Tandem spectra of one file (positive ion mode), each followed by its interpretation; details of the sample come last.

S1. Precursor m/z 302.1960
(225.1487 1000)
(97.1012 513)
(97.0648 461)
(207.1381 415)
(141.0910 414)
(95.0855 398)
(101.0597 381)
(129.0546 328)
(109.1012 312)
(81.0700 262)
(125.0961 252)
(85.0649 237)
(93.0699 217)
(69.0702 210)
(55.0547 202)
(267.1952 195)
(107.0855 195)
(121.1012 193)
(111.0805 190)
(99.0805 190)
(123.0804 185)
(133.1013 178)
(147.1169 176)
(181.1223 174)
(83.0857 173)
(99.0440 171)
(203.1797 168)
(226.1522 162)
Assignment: C15H28NO5+; most likely C15H24O5 as [M+NH4]+. No structure assigned. (p = 0.98). Elutes at 193 s.
Peak assignments: 55.0547 C4H7+; 69.0702 C5H9+; 81.0700 C6H9+; 83.0857 C6H11+; 85.0649 C5H9O+; 93.0699 C7H9+; 95.0855 C7H11+; 97.0648 C6H9O+; 97.1012 C7H13+; 99.0440 C5H7O2+; 99.0805 C6H11O+; 101.0597 C5H9O2+; 107.0855 C8H11+ (loss of C7H17NO5); 109.1012 C8H13+ (loss of C7H15NO5); 111.0805 C7H11O+ (loss of C8H17NO4); 129.0546 C6H9O3+ (loss of C9H19NO2); 141.0910 C8H13O2+ (loss of C7H15NO3); 147.1169 C11H15+ (loss of C4H13NO5); 181.1223 C11H17O2+ (loss of C4H11NO3); 207.1381 C13H19O2+ (loss of C2H9NO3); 225.1487 C13H21O3+ (loss of C2H7NO2)

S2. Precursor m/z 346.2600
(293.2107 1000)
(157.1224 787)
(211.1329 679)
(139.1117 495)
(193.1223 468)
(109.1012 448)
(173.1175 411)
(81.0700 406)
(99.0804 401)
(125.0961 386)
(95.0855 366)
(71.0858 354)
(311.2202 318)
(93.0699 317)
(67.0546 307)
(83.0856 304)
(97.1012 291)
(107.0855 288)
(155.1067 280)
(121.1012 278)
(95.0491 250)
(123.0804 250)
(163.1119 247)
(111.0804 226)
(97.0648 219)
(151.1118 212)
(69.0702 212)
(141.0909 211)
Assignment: C18H36NO5+; most likely C18H32O5 as [M+NH4]+. No structure assigned. (p = 0.99). Elutes at 185 s.
Peak assignments: 67.0546 C5H7+; 69.0702 C5H9+; 71.0858 C5H11+; 81.0700 C6H9+; 83.0856 C6H11+; 93.0699 C7H9+; 95.0491 C6H7O+; 95.0855 C7H11+; 97.0648 C6H9O+; 97.1012 C7H13+; 99.0804 C6H11O+; 107.0855 C8H11+; 109.1012 C8H13+; 111.0804 C7H11O+; 139.1117 C9H15O+; 141.0909 C8H13O2+; 151.1118 C10H15O+ (loss of C8H21NO4); 155.1067 C9H15O2+ (loss of C9H21NO3); 157.1224 C9H17O2+ (loss of C9H19NO3); 163.1119 C11H15O+ (loss of C7H21NO4); 173.1175 C9H17O3+ (loss of C9H19NO2); 293.2107 C18H29O3+ (loss of 2 H2O + NH3); 311.2202 C18H31O4+ (loss of H2O + NH3)

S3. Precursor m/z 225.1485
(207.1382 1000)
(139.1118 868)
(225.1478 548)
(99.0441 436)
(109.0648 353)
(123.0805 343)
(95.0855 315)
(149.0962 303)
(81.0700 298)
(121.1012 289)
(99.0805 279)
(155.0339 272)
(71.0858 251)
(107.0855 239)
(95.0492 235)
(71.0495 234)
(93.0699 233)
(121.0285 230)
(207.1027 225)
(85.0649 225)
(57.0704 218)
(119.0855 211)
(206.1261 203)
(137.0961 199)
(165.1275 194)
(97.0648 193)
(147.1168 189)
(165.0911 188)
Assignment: Ion formula C13H21O3+; adduct and structure open. (p = 1.00) Possibly an in-source product of S1. Elutes at 194 s.
Peak assignments: 57.0704 C4H9+ (loss of C9H12O3); 71.0495 C4H7O+ (loss of C9H14O2); 71.0858 C5H11+ (loss of C8H10O3); 81.0700 C6H9+ (loss of C7H12O3); 85.0649 C5H9O+ (loss of C8H12O2); 93.0699 C7H9+ (loss of C6H12O3); 95.0492 C6H7O+ (loss of C7H14O2); 95.0855 C7H11+ (loss of C6H10O3); 97.0648 C6H9O+ (loss of C7H12O2); 99.0441 C5H7O2+ (loss of C8H14O); 99.0805 C6H11O+ (loss of C7H10O2); 107.0855 C8H11+ (loss of C5H10O3); 109.0648 C7H9O+ (loss of C6H12O2); 119.0855 C9H11+ (loss of C4H10O3); 121.0285 C7H5O2+ (loss of C6H16O); 137.0961 C9H13O+ (loss of C4H8O2); 139.1118 C9H15O+ (loss of C4H6O2); 147.1168 C11H15+ (loss of C2H6O3); 165.0911 C10H13O2+ (loss of C3H8O); 165.1275 C11H17O+ (loss of C2H4O2); 207.1382 C13H19O2+ (loss of H2O); 225.1478 C13H21O3+ precursor

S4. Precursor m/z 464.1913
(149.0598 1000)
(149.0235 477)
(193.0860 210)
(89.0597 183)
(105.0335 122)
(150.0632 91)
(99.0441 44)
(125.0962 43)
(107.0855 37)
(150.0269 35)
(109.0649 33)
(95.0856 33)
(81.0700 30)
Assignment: C23H30NO9+; most likely C23H26O9 as [M+NH4]+. No structure assigned. (p = 0.96). Elutes at 194 s.
Peak assignments: 89.0597 C4H9O2+; 99.0441 C5H7O2+; 105.0335 C7H5O+; 149.0235 C8H5O3+; 149.0598 C9H9O2+; 193.0860 C11H13O3+
Possible structures for C23H26O9 [M+NH4]+ (probability): O=C(OCCOCCOC(=O)c1ccccc1C(=O)OCCOCCO)c1ccccc1 (in silico): 0.23; not listed: 0.77

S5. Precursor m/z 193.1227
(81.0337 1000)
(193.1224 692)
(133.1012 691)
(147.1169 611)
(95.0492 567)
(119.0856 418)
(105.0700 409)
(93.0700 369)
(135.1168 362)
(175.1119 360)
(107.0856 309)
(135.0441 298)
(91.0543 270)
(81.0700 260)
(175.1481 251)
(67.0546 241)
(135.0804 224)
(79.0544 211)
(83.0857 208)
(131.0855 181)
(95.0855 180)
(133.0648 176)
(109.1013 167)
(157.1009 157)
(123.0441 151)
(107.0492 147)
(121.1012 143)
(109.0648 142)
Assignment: Ion formula C12H17O2+; adduct and structure open. (p = 1.00). Elutes at 186 s.
Peak assignments: 67.0546 C5H7+ (loss of C7H10O2); 79.0544 C6H7+ (loss of C6H10O2); 81.0337 C5H5O+ (loss of C7H12O); 81.0700 C6H9+ (loss of C6H8O2); 83.0857 C6H11+ (loss of C6H6O2); 91.0543 C7H7+ (loss of C5H10O2); 93.0700 C7H9+ (loss of C5H8O2); 95.0492 C6H7O+ (loss of C6H10O); 95.0855 C7H11+ (loss of C5H6O2); 105.0700 C8H9+ (loss of C4H8O2); 107.0492 C7H7O+ (loss of C5H10O); 107.0856 C8H11+ (loss of C4H6O2); 109.0648 C7H9O+ (loss of C5H8O); 109.1013 C8H13+ (loss of C4H4O2); 119.0856 C9H11+ (loss of C3H6O2); 123.0441 C7H7O2+ (loss of C5H10); 131.0855 C10H11+ (loss of C2H6O2); 133.0648 C9H9O+ (loss of C3H8O); 135.0441 C8H7O2+ (loss of C4H10); 135.1168 C10H15+ (loss of C2H2O2); 147.1169 C11H15+ (loss of CH2O2); 157.1009 C12H13+ (loss of 2 H2O); 175.1119 C12H15O+ (loss of H2O); 193.1224 C12H17O2+ precursor

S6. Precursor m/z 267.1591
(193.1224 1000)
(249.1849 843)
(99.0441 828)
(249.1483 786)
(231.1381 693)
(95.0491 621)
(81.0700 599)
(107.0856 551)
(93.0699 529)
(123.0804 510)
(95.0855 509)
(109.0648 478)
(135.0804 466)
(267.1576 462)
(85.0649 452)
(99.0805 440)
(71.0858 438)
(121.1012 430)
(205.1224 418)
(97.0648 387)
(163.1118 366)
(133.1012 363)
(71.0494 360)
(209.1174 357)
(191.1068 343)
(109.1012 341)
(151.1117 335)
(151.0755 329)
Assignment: Ion formula C15H23O4+; adduct and structure open. (p = 1.00). Elutes at 201 s.
Peak assignments: 71.0494 C4H7O+ (loss of C11H16O3); 71.0858 C5H11+ (loss of C10H12O4); 81.0700 C6H9+ (loss of C9H14O4); 85.0649 C5H9O+ (loss of C10H14O3); 93.0699 C7H9+ (loss of C8H14O4); 95.0491 C6H7O+ (loss of C9H16O3); 95.0855 C7H11+ (loss of C8H12O4); 97.0648 C6H9O+ (loss of C9H14O3); 99.0441 C5H7O2+ (loss of C10H16O2); 99.0805 C6H11O+ (loss of C9H12O3); 107.0856 C8H11+ (loss of C7H12O4); 109.0648 C7H9O+ (loss of C8H14O3); 109.1012 C8H13+ (loss of C7H10O4); 151.0755 C9H11O2+ (loss of C6H12O2); 151.1117 C10H15O+ (loss of C5H8O3); 163.1118 C11H15O+ (loss of C4H8O3); 191.1068 C12H15O2+ (loss of C3H8O2); 193.1224 C12H17O2+ (loss of C3H6O2); 205.1224 C13H17O2+ (loss of C2H6O2); 209.1174 C12H17O3+ (loss of C3H6O); 231.1381 C15H19O2+ (loss of 2 H2O); 249.1483 C15H21O3+ (loss of H2O); 267.1576 C15H23O4+ precursor

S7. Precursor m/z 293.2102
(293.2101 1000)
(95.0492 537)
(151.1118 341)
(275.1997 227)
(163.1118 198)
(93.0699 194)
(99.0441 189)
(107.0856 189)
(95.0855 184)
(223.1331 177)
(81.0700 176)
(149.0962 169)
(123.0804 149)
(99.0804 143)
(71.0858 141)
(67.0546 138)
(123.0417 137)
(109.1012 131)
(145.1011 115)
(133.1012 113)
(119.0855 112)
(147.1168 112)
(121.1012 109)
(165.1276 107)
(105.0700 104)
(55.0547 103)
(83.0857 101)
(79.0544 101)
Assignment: Ion formula C18H29O3+; adduct and structure open. (p = 1.00). Elutes at 186 s.
Peak assignments: 55.0547 C4H7+; 67.0546 C5H7+; 71.0858 C5H11+; 79.0544 C6H7+; 81.0700 C6H9+; 83.0857 C6H11+; 93.0699 C7H9+; 95.0492 C6H7O+ (loss of C12H22O2); 95.0855 C7H11+ (loss of C11H18O3); 99.0441 C5H7O2+ (loss of C13H22O); 99.0804 C6H11O+ (loss of C12H18O2); 105.0700 C8H9+ (loss of C10H20O3); 107.0856 C8H11+ (loss of C10H18O3); 109.1012 C8H13+ (loss of C10H16O3); 119.0855 C9H11+ (loss of C9H18O3); 145.1011 C11H13+ (loss of C7H16O3); 147.1168 C11H15+ (loss of C7H14O3); 151.1118 C10H15O+ (loss of C8H14O2); 163.1118 C11H15O+ (loss of C7H14O2); 165.1276 C11H17O+ (loss of C7H12O2); 223.1331 C13H19O3+ (loss of C5H10); 275.1997 C18H27O2+ (loss of H2O); 293.2101 C18H29O3+ precursor

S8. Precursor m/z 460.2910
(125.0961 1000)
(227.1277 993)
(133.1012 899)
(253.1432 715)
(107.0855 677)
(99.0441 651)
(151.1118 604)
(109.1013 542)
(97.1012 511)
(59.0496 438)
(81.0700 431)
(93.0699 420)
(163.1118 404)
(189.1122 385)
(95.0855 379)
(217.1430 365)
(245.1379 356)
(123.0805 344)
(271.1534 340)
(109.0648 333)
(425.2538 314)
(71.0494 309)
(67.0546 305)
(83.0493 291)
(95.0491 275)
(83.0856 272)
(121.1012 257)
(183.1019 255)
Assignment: C23H42NO8+; most likely C23H38O8 as [M+NH4]+. No structure assigned. (p = 0.92). Elutes at 194 s.
Peak assignments: 59.0496 C3H7O+; 67.0546 C5H7+; 71.0494 C4H7O+; 81.0700 C6H9+; 83.0493 C5H7O+; 83.0856 C6H11+; 93.0699 C7H9+; 95.0491 C6H7O+; 95.0855 C7H11+; 97.1012 C7H13+; 99.0441 C5H7O2+; 107.0855 C8H11+; 109.0648 C7H9O+; 109.1013 C8H13+; 151.1118 C10H15O+; 163.1118 C11H15O+; 183.1019 C10H15O3+; 189.1122 C9H17O4+; 217.1430 C11H21O4+; 227.1277 C12H19O4+; 245.1379 C12H21O5+; 253.1432 C14H21O4+; 271.1534 C14H23O5+ (loss of C9H19NO3); 425.2538 C23H37O7+ (loss of H2O + NH3)

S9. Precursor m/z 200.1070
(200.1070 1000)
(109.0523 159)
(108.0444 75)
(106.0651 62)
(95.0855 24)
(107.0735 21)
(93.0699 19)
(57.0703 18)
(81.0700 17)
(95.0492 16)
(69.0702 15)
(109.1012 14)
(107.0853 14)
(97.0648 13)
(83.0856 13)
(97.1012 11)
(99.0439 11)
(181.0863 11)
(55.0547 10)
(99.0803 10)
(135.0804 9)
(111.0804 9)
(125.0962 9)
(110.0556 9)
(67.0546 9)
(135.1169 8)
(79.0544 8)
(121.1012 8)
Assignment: C13H14NO+; most likely C13H13NO as [M+H]+. No structure assigned. Class: Benzene and substituted derivatives. (p = 1.00). Elutes at 195 s.
Peak assignments: 55.0547 C4H7+ (loss of C9H7NO); 57.0703 C4H9+ (loss of C9H5NO); 67.0546 C5H7+ (loss of C8H7NO); 69.0702 C5H9+ (loss of C8H5NO); 79.0544 C6H7+ (loss of C7H7NO); 81.0700 C6H9+ (loss of C7H5NO); 93.0699 C7H9+ (loss of C6H5NO); 95.0492 C6H7O+ (loss of C7H7N); 95.0855 C7H11+ (loss of C6H3NO); 97.0648 C6H9O+ (loss of C7H5N); 106.0651 C7H8N+ (loss of C6H6O); 107.0735 C7H9N+•; 107.0853 C8H11+ (loss of C5H3NO); 108.0444 C6H6NO+ (loss of C7H8); 109.0523 C6H7NO+•; 111.0804 C7H11O+ (loss of C6H3N); 200.1070 C13H14NO+ precursor

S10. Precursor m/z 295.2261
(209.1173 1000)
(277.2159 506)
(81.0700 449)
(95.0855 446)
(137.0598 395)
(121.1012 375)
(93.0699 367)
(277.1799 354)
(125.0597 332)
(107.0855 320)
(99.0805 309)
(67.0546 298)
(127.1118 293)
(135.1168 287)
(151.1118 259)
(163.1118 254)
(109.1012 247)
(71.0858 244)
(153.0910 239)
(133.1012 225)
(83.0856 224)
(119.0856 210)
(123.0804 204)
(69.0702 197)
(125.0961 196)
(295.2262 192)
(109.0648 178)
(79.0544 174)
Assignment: Ion formula C18H31O3+; adduct and structure open. (p = 1.00). Elutes at 197 s.
Peak assignments: 67.0546 C5H7+; 69.0702 C5H9+; 71.0858 C5H11+; 79.0544 C6H7+; 81.0700 C6H9+; 83.0856 C6H11+; 93.0699 C7H9+; 95.0855 C7H11+; 99.0805 C6H11O+ (loss of C12H20O2); 107.0855 C8H11+ (loss of C10H20O3); 109.0648 C7H9O+ (loss of C11H22O2); 109.1012 C8H13+ (loss of C10H18O3); 119.0856 C9H11+ (loss of C9H20O3); 125.0597 C7H9O2+ (loss of C11H22O); 127.1118 C8H15O+ (loss of C10H16O2); 135.1168 C10H15+ (loss of C8H16O3); 137.0598 C8H9O2+ (loss of C10H22O); 151.1118 C10H15O+ (loss of C8H16O2); 153.0910 C9H13O2+ (loss of C9H18O); 163.1118 C11H15O+ (loss of C7H16O2); 209.1173 C12H17O3+ (loss of C6H14); 277.2159 C18H29O2+ (loss of H2O); 295.2262 C18H31O3+ precursor

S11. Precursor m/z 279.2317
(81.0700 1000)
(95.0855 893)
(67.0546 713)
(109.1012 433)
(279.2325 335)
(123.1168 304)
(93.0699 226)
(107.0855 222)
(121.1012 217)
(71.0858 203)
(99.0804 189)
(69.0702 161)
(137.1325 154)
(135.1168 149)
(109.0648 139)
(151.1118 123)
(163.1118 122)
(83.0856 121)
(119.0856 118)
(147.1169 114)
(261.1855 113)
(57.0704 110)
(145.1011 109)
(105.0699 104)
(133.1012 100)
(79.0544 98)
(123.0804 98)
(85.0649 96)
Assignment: Ion formula C18H31O2+; adduct and structure open. (p = 1.00). Elutes at 201 s.
Peak assignments: 57.0704 C4H9+; 67.0546 C5H7+; 69.0702 C5H9+; 71.0858 C5H11+; 79.0544 C6H7+; 81.0700 C6H9+ (loss of C12H22O2); 83.0856 C6H11+ (loss of C12H20O2); 85.0649 C5H9O+ (loss of C13H22O); 93.0699 C7H9+ (loss of C11H22O2); 95.0855 C7H11+ (loss of C11H20O2); 99.0804 C6H11O+ (loss of C12H20O); 105.0699 C8H9+ (loss of C10H22O2); 107.0855 C8H11+ (loss of C10H20O2); 109.0648 C7H9O+ (loss of C11H22O); 109.1012 C8H13+ (loss of C10H18O2); 119.0856 C9H11+ (loss of C9H20O2); 123.1168 C9H15+ (loss of C9H16O2); 135.1168 C10H15+ (loss of C8H16O2); 137.1325 C10H17+ (loss of C8H14O2); 145.1011 C11H13+ (loss of C7H18O2); 147.1169 C11H15+ (loss of C7H16O2); 151.1118 C10H15O+ (loss of C8H16O); 163.1118 C11H15O+ (loss of C7H16O); 279.2325 C18H31O2+ precursor

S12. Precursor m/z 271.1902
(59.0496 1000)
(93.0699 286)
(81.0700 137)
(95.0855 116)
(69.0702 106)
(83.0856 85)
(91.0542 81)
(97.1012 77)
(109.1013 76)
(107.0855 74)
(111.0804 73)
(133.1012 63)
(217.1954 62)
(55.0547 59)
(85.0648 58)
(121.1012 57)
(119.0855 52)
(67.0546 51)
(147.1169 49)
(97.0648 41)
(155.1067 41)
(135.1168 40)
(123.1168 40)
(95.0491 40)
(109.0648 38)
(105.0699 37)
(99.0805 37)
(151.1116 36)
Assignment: C15H27O4+; most likely C15H26O4 as [M+H]+. No structure assigned. (p = 0.92). Elutes at 187 s.
Peak assignments: 55.0547 C4H7+; 59.0496 C3H7O+; 67.0546 C5H7+; 69.0702 C5H9+; 81.0700 C6H9+ (loss of C9H18O4); 83.0856 C6H11+ (loss of C9H16O4); 85.0648 C5H9O+ (loss of C10H18O3); 91.0542 C7H7+ (loss of C8H20O4); 93.0699 C7H9+ (loss of C8H18O4); 95.0855 C7H11+ (loss of C8H16O4); 97.0648 C6H9O+ (loss of C9H18O3); 97.1012 C7H13+ (loss of C8H14O4); 107.0855 C8H11+ (loss of C7H16O4); 109.1013 C8H13+ (loss of C7H14O4); 111.0804 C7H11O+ (loss of C8H16O3); 119.0855 C9H11+ (loss of C6H16O4); 123.1168 C9H15+ (loss of C6H12O4); 135.1168 C10H15+ (loss of C5H12O4); 147.1169 C11H15+ (loss of C4H12O4); 155.1067 C9H15O2+ (loss of C6H12O2)

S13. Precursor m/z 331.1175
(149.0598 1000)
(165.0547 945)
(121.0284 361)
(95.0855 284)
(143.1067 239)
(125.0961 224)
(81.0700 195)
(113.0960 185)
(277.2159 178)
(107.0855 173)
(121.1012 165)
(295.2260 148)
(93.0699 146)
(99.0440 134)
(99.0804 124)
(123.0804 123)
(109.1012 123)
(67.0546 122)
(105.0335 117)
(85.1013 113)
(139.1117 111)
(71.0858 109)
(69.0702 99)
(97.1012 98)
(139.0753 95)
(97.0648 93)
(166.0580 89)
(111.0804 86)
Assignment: C18H19O6+; most likely C18H18O6 as [M+H]+. No structure assigned. (p = 0.94). Elutes at 196 s.
Peak assignments: 67.0546 C5H7+; 69.0702 C5H9+; 71.0858 C5H11+; 81.0700 C6H9+; 85.1013 C6H13+; 93.0699 C7H9+; 95.0855 C7H11+; 97.0648 C6H9O+; 97.1012 C7H13+; 99.0440 C5H7O2+; 99.0804 C6H11O+; 105.0335 C7H5O+; 107.0855 C8H11+; 109.1012 C8H13+; 111.0804 C7H11O+; 113.0960 C7H13O+; 121.0284 C7H5O2+; 139.0753 C8H11O2+ (loss of C10H8O4); 149.0598 C9H9O2+ (loss of C9H10O4); 165.0547 C9H9O3+ (loss of C9H10O3)
Possible structures for C18H18O6 [M+H]+ (probability): O=C(OCCOCCOC(=O)c1ccc(O)cc1)c1ccccc1 (in silico): 0.15; O=C(OCCOCCOC(=O)c1ccccc1O)c1ccccc1 (in silico): 0.03; not listed: 0.82

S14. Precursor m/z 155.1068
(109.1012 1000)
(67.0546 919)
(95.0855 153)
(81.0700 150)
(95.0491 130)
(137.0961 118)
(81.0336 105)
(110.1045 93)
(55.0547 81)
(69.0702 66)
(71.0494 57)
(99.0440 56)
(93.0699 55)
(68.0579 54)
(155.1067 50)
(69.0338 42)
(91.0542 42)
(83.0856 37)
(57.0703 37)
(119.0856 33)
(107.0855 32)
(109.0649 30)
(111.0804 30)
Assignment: Ion formula C9H15O2+; adduct and structure open. (p = 1.00). Elutes at 187 s.
Peak assignments: 55.0547 C4H7+ (loss of C5H8O2); 67.0546 C5H7+ (loss of C4H8O2); 69.0338 C4H5O+ (loss of C5H10O); 69.0702 C5H9+ (loss of C4H6O2); 71.0494 C4H7O+ (loss of C5H8O); 81.0336 C5H5O+ (loss of C4H10O); 81.0700 C6H9+ (loss of C3H6O2); 91.0542 C7H7+ (loss of C2H8O2); 93.0699 C7H9+ (loss of C2H6O2); 95.0491 C6H7O+ (loss of C3H8O); 95.0855 C7H11+ (loss of C2H4O2); 99.0440 C5H7O2+ (loss of C4H8); 109.1012 C8H13+ (loss of CH2O2); 137.0961 C9H13O+ (loss of H2O); 155.1067 C9H15O2+ precursor

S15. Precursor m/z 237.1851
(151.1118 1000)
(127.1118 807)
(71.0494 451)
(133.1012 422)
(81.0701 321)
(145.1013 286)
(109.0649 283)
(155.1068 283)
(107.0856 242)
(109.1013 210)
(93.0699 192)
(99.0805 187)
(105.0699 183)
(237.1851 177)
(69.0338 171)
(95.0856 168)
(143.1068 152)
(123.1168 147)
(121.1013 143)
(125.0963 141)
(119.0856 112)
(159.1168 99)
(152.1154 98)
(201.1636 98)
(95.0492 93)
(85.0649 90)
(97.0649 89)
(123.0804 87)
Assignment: Ion formula C15H25O2+; adduct and structure open. (p = 1.00). Elutes at 202 s.
Peak assignments: 69.0338 C4H5O+ (loss of C11H20O); 71.0494 C4H7O+ (loss of C11H18O); 81.0701 C6H9+ (loss of C9H16O2); 85.0649 C5H9O+ (loss of C10H16O); 93.0699 C7H9+ (loss of C8H16O2); 95.0492 C6H7O+ (loss of C9H18O); 95.0856 C7H11+ (loss of C8H14O2); 97.0649 C6H9O+ (loss of C9H16O); 99.0805 C6H11O+ (loss of C9H14O); 105.0699 C8H9+ (loss of C7H16O2); 107.0856 C8H11+ (loss of C7H14O2); 109.0649 C7H9O+ (loss of C8H16O); 109.1013 C8H13+ (loss of C7H12O2); 119.0856 C9H11+ (loss of C6H14O2); 123.1168 C9H15+ (loss of C6H10O2); 127.1118 C8H15O+ (loss of C7H10O); 143.1068 C8H15O2+ (loss of C7H10); 151.1118 C10H15O+ (loss of C5H10O); 155.1068 C9H15O2+ (loss of C6H10); 159.1168 C12H15+ (loss of C3H10O2); 201.1636 C15H21+ (loss of 2 H2O); 237.1851 C15H25O2+ precursor

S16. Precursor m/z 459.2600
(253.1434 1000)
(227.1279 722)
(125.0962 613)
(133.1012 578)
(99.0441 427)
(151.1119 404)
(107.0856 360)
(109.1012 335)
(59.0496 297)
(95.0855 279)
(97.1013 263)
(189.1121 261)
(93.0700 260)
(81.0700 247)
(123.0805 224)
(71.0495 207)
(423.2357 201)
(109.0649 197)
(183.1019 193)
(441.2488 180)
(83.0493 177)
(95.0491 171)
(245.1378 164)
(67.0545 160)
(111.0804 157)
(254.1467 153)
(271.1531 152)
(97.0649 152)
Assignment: Ion formula C23H39O9+; adduct and structure open. (p = 0.96). Elutes at 197 s.
Peak assignments: 59.0496 C3H7O+; 67.0545 C5H7+; 71.0495 C4H7O+; 81.0700 C6H9+; 83.0493 C5H7O+; 93.0700 C7H9+; 95.0491 C6H7O+; 95.0855 C7H11+; 97.0649 C6H9O+; 97.1013 C7H13+; 99.0441 C5H7O2+; 107.0856 C8H11+; 109.0649 C7H9O+; 109.1012 C8H13+; 111.0804 C7H11O+; 151.1119 C10H15O+; 183.1019 C10H15O3+; 189.1121 C9H17O4+; 227.1279 C12H19O4+; 245.1378 C12H21O5+; 253.1434 C14H21O4+; 271.1531 C14H23O5+ (loss of C9H16O4); 423.2357 C23H35O7+ (loss of 2 H2O); 441.2488 C23H37O8+ (loss of H2O)

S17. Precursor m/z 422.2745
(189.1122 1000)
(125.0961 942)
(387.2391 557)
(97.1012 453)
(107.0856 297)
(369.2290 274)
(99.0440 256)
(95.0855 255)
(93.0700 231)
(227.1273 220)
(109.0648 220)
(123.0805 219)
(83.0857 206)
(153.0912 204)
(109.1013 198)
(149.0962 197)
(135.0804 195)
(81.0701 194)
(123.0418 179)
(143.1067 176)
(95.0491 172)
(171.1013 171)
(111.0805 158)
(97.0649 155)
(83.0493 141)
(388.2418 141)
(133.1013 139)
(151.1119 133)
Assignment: C20H40NO8+; most likely C20H36O8 as [M+NH4]+. No structure assigned. (p = 0.97). Elutes at 187 s.
Peak assignments: 81.0701 C6H9+; 83.0493 C5H7O+; 83.0857 C6H11+; 93.0700 C7H9+; 95.0491 C6H7O+; 95.0855 C7H11+; 97.0649 C6H9O+; 97.1012 C7H13+; 99.0440 C5H7O2+; 107.0856 C8H11+; 109.0648 C7H9O+; 109.1013 C8H13+; 111.0805 C7H11O+; 143.1067 C8H15O2+; 151.1119 C10H15O+; 153.0912 C9H13O2+; 171.1013 C9H15O3+; 189.1122 C9H17O4+; 227.1273 C12H19O4+ (loss of C8H21NO4); 369.2290 C20H33O6+ (loss of 2 H2O + NH3); 387.2391 C20H35O7+ (loss of H2O + NH3)

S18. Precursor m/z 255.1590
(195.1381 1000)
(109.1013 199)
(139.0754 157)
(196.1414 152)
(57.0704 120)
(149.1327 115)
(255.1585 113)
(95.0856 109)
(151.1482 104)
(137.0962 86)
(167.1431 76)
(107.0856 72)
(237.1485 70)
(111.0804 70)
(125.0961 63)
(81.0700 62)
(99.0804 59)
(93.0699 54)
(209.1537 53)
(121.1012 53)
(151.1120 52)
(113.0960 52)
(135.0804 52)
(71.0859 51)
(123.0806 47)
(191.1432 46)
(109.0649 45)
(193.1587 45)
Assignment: Ion formula C14H23O4+; adduct and structure open. (p = 0.99). Elutes at 192 s.
Peak assignments: 57.0704 C4H9+ (loss of C10H14O4); 71.0859 C5H11+ (loss of C9H12O4); 81.0700 C6H9+ (loss of C8H14O4); 93.0699 C7H9+ (loss of C7H14O4); 95.0856 C7H11+ (loss of C7H12O4); 99.0804 C6H11O+ (loss of C8H12O3); 107.0856 C8H11+ (loss of C6H12O4); 109.0649 C7H9O+ (loss of C7H14O3); 109.1013 C8H13+ (loss of C6H10O4); 111.0804 C7H11O+ (loss of C7H12O3); 113.0960 C7H13O+ (loss of C7H10O3); 137.0962 C9H13O+ (loss of C5H10O3); 139.0754 C8H11O2+ (loss of C6H12O2); 149.1327 C11H17+ (loss of C3H6O4); 151.1120 C10H15O+ (loss of C4H8O3); 151.1482 C11H19+ (loss of C3H4O4); 167.1431 C11H19O+ (loss of C3H4O3); 191.1432 C13H19O+ (loss of CH2O2 + H2O); 193.1587 C13H21O+ (loss of CH2O3); 195.1381 C12H19O2+ (loss of C2H4O2); 209.1537 C13H21O2+ (loss of CH2O2); 237.1485 C14H21O3+ (loss of H2O); 255.1585 C14H23O4+ precursor

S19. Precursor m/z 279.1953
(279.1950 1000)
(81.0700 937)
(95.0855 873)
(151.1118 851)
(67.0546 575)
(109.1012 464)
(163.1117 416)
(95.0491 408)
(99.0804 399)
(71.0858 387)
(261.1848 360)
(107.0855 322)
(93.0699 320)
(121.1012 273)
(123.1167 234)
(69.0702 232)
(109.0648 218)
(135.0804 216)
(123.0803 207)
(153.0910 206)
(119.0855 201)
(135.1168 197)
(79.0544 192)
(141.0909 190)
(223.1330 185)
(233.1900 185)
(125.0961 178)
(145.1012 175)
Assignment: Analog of FA 18:3;O; mass difference -16.0313, -CH4. Formula C17H26O3, [M+H]+. The formula is firmer than the structure. Elutes at 199 s.
Peak assignments: 67.0546 C5H7+; 69.0702 C5H9+; 71.0858 C5H11+; 79.0544 C6H7+; 81.0700 C6H9+ (loss of C11H18O3); 93.0699 C7H9+ (loss of C10H18O3); 95.0491 C6H7O+ (loss of C11H20O2); 95.0855 C7H11+ (loss of C10H16O3); 99.0804 C6H11O+ (loss of C11H16O2); 107.0855 C8H11+ (loss of C9H16O3); 109.0648 C7H9O+ (loss of C10H18O2); 109.1012 C8H13+ (loss of C9H14O3); 119.0855 C9H11+ (loss of C8H16O3); 123.1167 C9H15+ (loss of C8H12O3); 135.1168 C10H15+ (loss of C7H12O3); 145.1012 C11H13+ (loss of C6H14O3); 151.1118 C10H15O+ (loss of C7H12O2); 163.1117 C11H15O+ (loss of C6H12O2); 233.1900 C16H25O+ (loss of CH2O2); 261.1848 C17H25O2+ (loss of H2O); 279.1950 C17H27O3+ precursor

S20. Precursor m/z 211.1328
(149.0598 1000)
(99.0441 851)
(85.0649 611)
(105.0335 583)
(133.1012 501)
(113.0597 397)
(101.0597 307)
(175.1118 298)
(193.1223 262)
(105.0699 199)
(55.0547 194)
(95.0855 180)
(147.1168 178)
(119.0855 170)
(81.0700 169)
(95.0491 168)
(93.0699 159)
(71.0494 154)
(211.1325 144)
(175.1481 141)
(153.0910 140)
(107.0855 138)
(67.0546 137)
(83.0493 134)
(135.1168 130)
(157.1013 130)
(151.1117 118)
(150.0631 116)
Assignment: Ion formula C12H19O3+; adduct and structure open. (p = 1.00). Elutes at 193 s.
Peak assignments: 55.0547 C4H7+ (loss of C8H12O3); 67.0546 C5H7+ (loss of C7H12O3); 71.0494 C4H7O+ (loss of C8H12O2); 81.0700 C6H9+ (loss of C6H10O3); 83.0493 C5H7O+ (loss of C7H12O2); 85.0649 C5H9O+ (loss of C7H10O2); 93.0699 C7H9+ (loss of C5H10O3); 95.0491 C6H7O+ (loss of C6H12O2); 95.0855 C7H11+ (loss of C5H8O3); 99.0441 C5H7O2+ (loss of C7H12O); 101.0597 C5H9O2+ (loss of C7H10O); 105.0335 C7H5O+ (loss of C5H14O2); 105.0699 C8H9+ (loss of C4H10O3); 107.0855 C8H11+ (loss of C4H8O3); 113.0597 C6H9O2+ (loss of C6H10O); 119.0855 C9H11+ (loss of C3H8O3); 135.1168 C10H15+ (loss of C2H4O3); 147.1168 C11H15+ (loss of CH2O2 + H2O); 149.0598 C9H9O2+ (loss of C3H10O); 151.1117 C10H15O+ (loss of C2H4O2); 153.0910 C9H13O2+ (loss of C3H6O); 157.1013 C12H13+ (loss of 3 H2O); 175.1118 C12H15O+ (loss of 2 H2O); 193.1223 C12H17O2+ (loss of H2O); 211.1325 C12H19O3+ precursor

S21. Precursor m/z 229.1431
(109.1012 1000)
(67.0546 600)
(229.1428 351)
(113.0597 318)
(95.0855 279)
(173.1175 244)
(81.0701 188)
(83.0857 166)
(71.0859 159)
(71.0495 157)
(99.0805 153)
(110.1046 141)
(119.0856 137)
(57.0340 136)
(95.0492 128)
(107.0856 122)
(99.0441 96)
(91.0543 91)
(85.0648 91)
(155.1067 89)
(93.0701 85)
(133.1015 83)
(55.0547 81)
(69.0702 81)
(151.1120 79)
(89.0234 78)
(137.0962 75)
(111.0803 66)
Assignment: C12H21O4+; most likely C12H20O4 as [M+H]+. No structure assigned. (p = 0.92). Elutes at 202 s.
Peak assignments: 55.0547 C4H7+ (loss of C8H14O4); 57.0340 C3H5O+ (loss of C9H16O3); 67.0546 C5H7+ (loss of C7H14O4); 69.0702 C5H9+ (loss of C7H12O4); 71.0495 C4H7O+ (loss of C8H14O3); 71.0859 C5H11+ (loss of C7H10O4); 81.0701 C6H9+ (loss of C6H12O4); 83.0857 C6H11+ (loss of C6H10O4); 85.0648 C5H9O+ (loss of C7H12O3); 89.0234 C3H5O3+ (loss of C9H16O); 91.0543 C7H7+ (loss of C5H14O4); 93.0701 C7H9+ (loss of C5H12O4); 95.0492 C6H7O+ (loss of C6H14O3); 95.0855 C7H11+ (loss of C5H10O4); 99.0441 C5H7O2+ (loss of C7H14O2); 99.0805 C6H11O+ (loss of C6H10O3); 107.0856 C8H11+ (loss of C4H10O4); 109.1012 C8H13+ (loss of C4H8O4); 111.0803 C7H11O+ (loss of C5H10O3); 113.0597 C6H9O2+ (loss of C6H12O2); 119.0856 C9H11+ (loss of C3H10O4); 137.0962 C9H13O+ (loss of C3H8O3); 151.1120 C10H15O+ (loss of C2H6O3); 155.1067 C9H15O2+ (loss of C3H6O2); 173.1175 C9H17O3+ (loss of C3H4O); 229.1428 C12H21O4+ precursor

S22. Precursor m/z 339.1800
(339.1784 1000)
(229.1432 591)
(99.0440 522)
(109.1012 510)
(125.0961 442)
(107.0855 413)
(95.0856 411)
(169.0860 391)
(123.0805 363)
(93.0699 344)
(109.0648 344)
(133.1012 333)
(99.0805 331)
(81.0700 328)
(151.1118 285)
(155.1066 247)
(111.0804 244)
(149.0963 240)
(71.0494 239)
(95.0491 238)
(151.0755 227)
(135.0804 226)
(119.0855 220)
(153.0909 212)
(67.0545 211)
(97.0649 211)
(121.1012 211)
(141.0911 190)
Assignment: The ion is best explained as C18H27O6+. Elutes at 186 s.
Peak assignments: 67.0545 C5H7+; 71.0494 C4H7O+; 81.0700 C6H9+; 93.0699 C7H9+; 95.0491 C6H7O+; 95.0856 C7H11+; 97.0649 C6H9O+; 99.0440 C5H7O2+; 99.0805 C6H11O+; 107.0855 C8H11+; 109.0648 C7H9O+; 109.1012 C8H13+; 111.0804 C7H11O+; 119.0855 C9H11+; 141.0911 C8H13O2+ (loss of C10H14O4); 151.0755 C9H11O2+ (loss of C9H16O4); 151.1118 C10H15O+ (loss of C8H12O5); 153.0909 C9H13O2+ (loss of C9H14O4); 155.1066 C9H15O2+ (loss of C9H12O4); 169.0860 C9H13O3+ (loss of C9H14O3); 229.1432 C12H21O4+ (loss of C6H6O2); 339.1784 C18H27O6+ precursor

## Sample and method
Organism: Homo sapiens
Acquired on: Q Exactive
Run details: method: C18 reverse phase, positive ESI, Q Exactive; time: day 7; material: oral cavity swab; extract: ethanol-water (9:1)
Keywords: SEED, untargeted metabolomics, fecal
